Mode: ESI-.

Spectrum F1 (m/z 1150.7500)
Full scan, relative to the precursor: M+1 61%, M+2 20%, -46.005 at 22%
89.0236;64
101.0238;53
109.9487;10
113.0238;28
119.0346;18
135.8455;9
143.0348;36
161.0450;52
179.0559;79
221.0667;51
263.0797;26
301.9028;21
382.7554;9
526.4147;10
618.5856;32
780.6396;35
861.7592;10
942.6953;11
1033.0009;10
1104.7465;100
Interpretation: Peaks explained: 1104.7465 C58H106NO18-, 780.6396 C46H86NO8-, 221.0667 C8H13O7-, 179.0559 C6H11O6-, 143.0348 C6H7O4-, 101.0238 C4H5O3-. Ion formula C59H108NO20-; adduct and structure open. RT = 11.3 min CE 25.

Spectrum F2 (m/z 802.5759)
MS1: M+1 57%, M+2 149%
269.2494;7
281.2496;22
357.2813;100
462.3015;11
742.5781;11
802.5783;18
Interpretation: Main product ions: 462.3015 C23H45NO6P-, 357.2813 C24H37O2-, 281.2496 C18H33O2-, 269.2494 C17H33O2-. Likely formula C47H82NO7P ([M-H]-, ion C47H81NO7P-). Class: Glycerophospholipids. RT = 11.4 min CE 25.

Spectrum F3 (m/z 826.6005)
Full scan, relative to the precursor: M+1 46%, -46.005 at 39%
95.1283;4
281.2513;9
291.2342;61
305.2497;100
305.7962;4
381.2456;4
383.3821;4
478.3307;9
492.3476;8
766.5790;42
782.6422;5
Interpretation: Assigned ions: 766.5790 C44H81NO7P-, 478.3307 C24H49NO6P-, 305.2497 C20H33O2-, 291.2342 C19H31O2-. Ion formula C46H85NO9P-; adduct and structure open. Class: Glycerophospholipids. RT = 11.4 min CE 25.

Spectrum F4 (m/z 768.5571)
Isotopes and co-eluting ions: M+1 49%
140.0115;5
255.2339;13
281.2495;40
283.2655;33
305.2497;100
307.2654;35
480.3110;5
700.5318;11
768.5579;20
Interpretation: PE 38:3, C43H80NO8P, [M-H]-; phosphatidylethanolamine by its class-specific fragments. RT = 11.4 min CE 25.

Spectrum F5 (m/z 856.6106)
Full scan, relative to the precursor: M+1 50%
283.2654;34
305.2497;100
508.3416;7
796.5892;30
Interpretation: Assigned ions: 796.5892 C45H83NO8P-, 508.3416 C25H51NO7P-, 305.2497 C20H33O2-, 283.2654 C18H35O2-. Fragments are those of a phosphatidylcholine. Mass fits PC 18:0_20:3, C46H86NO8P, as [M+HCOO]-. RT = 11.5 min CE 25.

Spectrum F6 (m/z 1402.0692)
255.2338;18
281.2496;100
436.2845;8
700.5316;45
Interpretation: Ion formula C78H151N2O14P2-; adduct and structure open. Class: Glycerophospholipids. This ion alone may not settle the call. RT = 11.5 min CE 25.

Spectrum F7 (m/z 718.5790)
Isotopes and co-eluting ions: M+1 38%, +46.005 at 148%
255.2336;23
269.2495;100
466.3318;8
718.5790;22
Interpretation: Ion formula C40H81NO7P-; adduct and structure open. Class: Glycerophospholipids. RT = 11.5 min CE 25.

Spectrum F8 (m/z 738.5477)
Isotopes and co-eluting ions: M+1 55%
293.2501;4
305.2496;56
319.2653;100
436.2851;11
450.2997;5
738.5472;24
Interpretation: Likely formula C42H78NO7P ([M-H]-, ion C42H77NO7P-). RT = 11.5 min CE 25.

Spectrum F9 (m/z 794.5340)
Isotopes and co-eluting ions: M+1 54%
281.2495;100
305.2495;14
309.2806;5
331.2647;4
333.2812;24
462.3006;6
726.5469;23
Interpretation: [M-H+HCOONa]- of PE O-36:3, C41H78NO7P. This ion alone may not settle the call. RT = 11.5 min CE 25.

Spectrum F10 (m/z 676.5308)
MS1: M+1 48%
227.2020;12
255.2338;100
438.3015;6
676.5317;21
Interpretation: Main product ions: 438.3015 C21H45NO6P-, 255.2338 C16H31O2-, 227.2020 C14H27O2-. Ion formula C37H75NO7P-; adduct and structure open. RT = 11.6 min CE 25.

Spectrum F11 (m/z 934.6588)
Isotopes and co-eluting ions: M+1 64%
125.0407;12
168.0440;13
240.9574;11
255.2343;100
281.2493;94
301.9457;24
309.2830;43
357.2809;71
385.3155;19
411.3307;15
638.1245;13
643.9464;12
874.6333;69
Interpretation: Assigned ions: 874.6333 C51H89NO8P-, 357.2809 C24H37O2-, 281.2493 C18H33O2-, 255.2343 C16H31O2-, 168.0440 C4H11NO4P-. Likely formula C52H92NO8P ([M+HCOO]-, ion C53H93NO10P-). RT = 11.6 min CE 25.

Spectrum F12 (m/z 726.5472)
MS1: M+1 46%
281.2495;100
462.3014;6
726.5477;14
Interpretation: Assigned ions: 462.3014 C23H45NO6P-, 281.2495 C18H33O2-. [M-H]- of PE O-36:3, C41H78NO7P. RT = 11.6 min CE 25.

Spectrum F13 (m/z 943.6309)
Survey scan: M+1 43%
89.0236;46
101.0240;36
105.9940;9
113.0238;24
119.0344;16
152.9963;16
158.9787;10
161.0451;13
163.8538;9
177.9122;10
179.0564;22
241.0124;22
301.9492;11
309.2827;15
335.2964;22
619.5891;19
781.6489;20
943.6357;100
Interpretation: phosphatidylinositol; PI 20:1_22:2; C51H93O13P; [M-H]-. RT = 11.6 min CE 25.

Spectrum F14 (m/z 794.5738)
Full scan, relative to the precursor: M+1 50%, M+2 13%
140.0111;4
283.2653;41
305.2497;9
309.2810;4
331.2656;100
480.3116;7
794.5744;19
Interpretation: Level 3: PE 18:0_22:4 | C45H82NO8P | [M-H]-. Double-bond positions are not determined. RT = 11.7 min CE 25.

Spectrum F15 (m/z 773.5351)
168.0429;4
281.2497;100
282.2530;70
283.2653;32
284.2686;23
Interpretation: Fragment formulas: 283.2653 C18H35O2-, 281.2497 C18H33O2-. Likely formula C42H79O10P ([M-H]-, ion C42H78O10P-). RT = 11.7 min CE 25.

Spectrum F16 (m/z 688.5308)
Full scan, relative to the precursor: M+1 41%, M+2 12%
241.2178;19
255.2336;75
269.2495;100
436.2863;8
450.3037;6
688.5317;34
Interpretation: Likely formula C38H76NO7P ([M-H]-, ion C38H75NO7P-). RT = 11.8 min CE 25.

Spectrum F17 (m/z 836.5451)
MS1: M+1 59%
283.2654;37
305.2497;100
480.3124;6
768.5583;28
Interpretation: [M-H+HCOONa]- of PE 38:3, C43H80NO8P. This ion alone may not settle the call. RT = 11.8 min CE 25.

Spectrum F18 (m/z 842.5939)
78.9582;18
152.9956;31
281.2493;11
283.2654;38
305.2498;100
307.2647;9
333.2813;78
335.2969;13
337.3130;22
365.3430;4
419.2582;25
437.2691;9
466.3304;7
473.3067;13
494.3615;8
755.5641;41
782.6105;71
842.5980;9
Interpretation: [M-H]- of PS 40:2, C46H86NO10P. RT = 11.9 min CE 25.

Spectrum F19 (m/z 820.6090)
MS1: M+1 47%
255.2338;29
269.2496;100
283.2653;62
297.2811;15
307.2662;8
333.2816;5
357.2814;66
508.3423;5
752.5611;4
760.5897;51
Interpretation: Head-group and chain ions give phosphatidylcholine: PC 17:0_18:0, C43H86NO8P, [M+HCOO]-. RT = 11.9 min CE 25.

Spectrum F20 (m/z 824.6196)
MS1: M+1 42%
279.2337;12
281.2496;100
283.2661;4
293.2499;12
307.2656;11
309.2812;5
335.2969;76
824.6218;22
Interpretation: Peaks explained: 335.2969 C22H39O2-, 293.2499 C19H33O2-, 281.2496 C18H33O2-. Likely formula C47H88NO8P ([M-H]-, ion C47H87NO8P-). RT = 11.9 min CE 25.
Ranked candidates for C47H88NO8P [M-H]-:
CCCCCC=CCC=CCCCCCCCCCCCC(=O)OCC(COP(=O)(O)OCCN(C)C)OC(=O)CCCCCCCCCC=CCCCCCC: 0.12
CCCCCC=CCC=CCCCCCCCCCCCC(=O)OC(COC(=O)CCCCCCCC=CCCCCCCCC)COP(=O)(O)OCCN(C)C: 0.10
not listed: 0.78

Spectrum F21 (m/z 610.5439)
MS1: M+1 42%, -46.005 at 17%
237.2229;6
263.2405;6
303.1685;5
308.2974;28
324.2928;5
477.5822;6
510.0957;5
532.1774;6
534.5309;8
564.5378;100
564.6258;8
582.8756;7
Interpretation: Ion formula C37H72NO5-; adduct and structure open. This ion alone may not settle the call. RT = 12.0 min CE 25.

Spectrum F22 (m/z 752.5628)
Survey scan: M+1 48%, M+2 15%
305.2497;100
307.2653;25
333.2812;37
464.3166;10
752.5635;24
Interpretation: Likely formula C43H80NO7P ([M-H]-, ion C43H79NO7P-). Class: Glycerophospholipids. RT = 12.0 min CE 25.

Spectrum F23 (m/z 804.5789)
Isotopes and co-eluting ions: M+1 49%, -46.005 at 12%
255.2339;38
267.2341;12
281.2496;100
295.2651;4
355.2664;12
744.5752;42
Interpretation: Ion formula C43H83NO10P-; adduct and structure open. Class: Glycerophospholipids. RT = 12.0 min CE 25.

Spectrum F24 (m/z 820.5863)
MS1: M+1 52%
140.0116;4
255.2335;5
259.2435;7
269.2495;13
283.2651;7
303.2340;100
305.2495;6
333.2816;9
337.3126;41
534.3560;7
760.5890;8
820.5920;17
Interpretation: Lipid: PE 20:4_22:1 (C47H84NO8P, [M-H]-). RT = 12.1 min CE 25.

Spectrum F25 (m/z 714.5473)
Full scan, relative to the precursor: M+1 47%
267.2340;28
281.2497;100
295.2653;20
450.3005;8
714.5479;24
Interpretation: Likely formula C40H78NO7P ([M-H]-, ion C40H77NO7P-). RT = 12.1 min CE 25.

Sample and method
Species: Homo sapiens
MS platform: ABI Sciex 6600 TripleTOF
Study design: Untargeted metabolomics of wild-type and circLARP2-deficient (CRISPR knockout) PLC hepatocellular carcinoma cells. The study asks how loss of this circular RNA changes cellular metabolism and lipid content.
Material: Cultured cells
Genotype: circLARP2 knockout
Strain: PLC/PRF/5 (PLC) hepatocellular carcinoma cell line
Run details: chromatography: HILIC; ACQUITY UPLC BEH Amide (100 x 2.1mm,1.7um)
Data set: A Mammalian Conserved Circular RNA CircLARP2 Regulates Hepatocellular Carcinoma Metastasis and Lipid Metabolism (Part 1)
